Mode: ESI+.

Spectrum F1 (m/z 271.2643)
mz 55.055 intens 106 C4H7+
mz 57.071 intens 490 C4H9+
mz 69.071 intens 200 C5H9+
mz 71.086 intens 318 C5H11+
mz 73.066 intens 48 C4H9O+
mz 81.071 intens 79 C6H9+
mz 83.086 intens 201 C6H11+
mz 85.102 intens 146 C6H13+
mz 89.060 intens 60
mz 95.086 intens 74 C7H11+
mz 97.065 intens 63 C6H9O+
mz 97.102 intens 164 C7H13+
mz 103.076 intens 400 C5H11O2+
mz 107.086 intens 56 C8H11+
mz 111.081 intens 52 C7H11O+
mz 111.117 intens 39 C8H15+
mz 117.091 intens 242 C6H13O2+
mz 121.102 intens 61 C9H13+
mz 125.096 intens 61 C8H13O+
mz 131.107 intens 80 C7H15O2+
mz 135.117 intens 61 C10H15+
mz 271.263 intens 999 C17H35O2+ (precursor)
What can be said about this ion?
Likely formula C17H34O2 ([M+H]+, ion C17H35O2+). Confidence 0.99. RT = 9.3 min.
Candidates for C17H34O2 [M+H]+, with the chance of each: 0.38 Methyl hexadecanoate, CCCCCCCCCCCCCCCC(=O)OC; 0.62 not listed

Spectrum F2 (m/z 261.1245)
mz 64.901 intens 22
mz 70.066 intens 801 C4H8N+ pyrrolinium (proline/pyrrolidine immonium)
mz 78.082 intens 24
mz 82.011 intens 23
mz 87.922 intens 26
mz 98.061 intens 120 C5H8NO+
mz 107.050 intens 164 C7H7O+ hydroxybenzyl
mz 136.076 intens 999 C8H10NO+ tyrosine immonium
mz 141.024 intens 23
mz 147.044 intens 31 C9H7O2+
mz 155.082 intens 216 C7H11N2O2+ (*C1N=C(O)C2CCCN2C1=O)
mz 233.128 intens 117
mz 237.909 intens 25
mz 261.123 intens 929 C14H17N2O3+ (precursor)
Which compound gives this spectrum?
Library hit: cyclo(tyrosyl-prolyl); C14H16N2O3; [M+H]+; c1cc(CC2N=C(O)C3CCCN3C2=O)ccc1O. RT = 9.3 min

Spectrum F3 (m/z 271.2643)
mz 55.055 intens 91 C4H7+
mz 57.071 intens 460 C4H9+
mz 67.055 intens 45 C5H7+
mz 69.071 intens 173 C5H9+
mz 71.087 intens 290 C5H11+
mz 73.066 intens 59 C4H9O+
mz 81.071 intens 78 C6H9+
mz 83.086 intens 174 C6H11+
mz 85.102 intens 149 C6H13+
mz 89.060 intens 49
mz 95.086 intens 89 C7H11+
mz 97.065 intens 54 C6H9O+
mz 97.102 intens 111 C7H13+
mz 103.076 intens 353 C5H11O2+
mz 111.081 intens 57 C7H11O+
mz 111.117 intens 39 C8H15+
mz 117.092 intens 179 C6H13O2+
mz 121.101 intens 50 C9H13+
mz 125.096 intens 41 C8H13O+
mz 131.107 intens 73 C7H15O2+
mz 135.117 intens 70 C10H15+
mz 271.263 intens 999 C17H35O2+ (precursor)
What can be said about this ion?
Likely formula C17H34O2 ([M+H]+, ion C17H35O2+). Confidence 0.99. RT = 9.3 min.
Candidates for C17H34O2 [M+H]+, with the chance of each: 0.38 Methyl hexadecanoate, CCCCCCCCCCCCCCCC(=O)OC; 0.62 not listed

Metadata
Organism: Streptomyces coelicolor
MS platform: Diones UltiMate 3000
Preparation in this study: Crude extracts of Streptomyces coelicolor analysed by UPLC-MS/MS on a Dionex UltiMate 3000 system.
Study: Streptomyces data August 2019
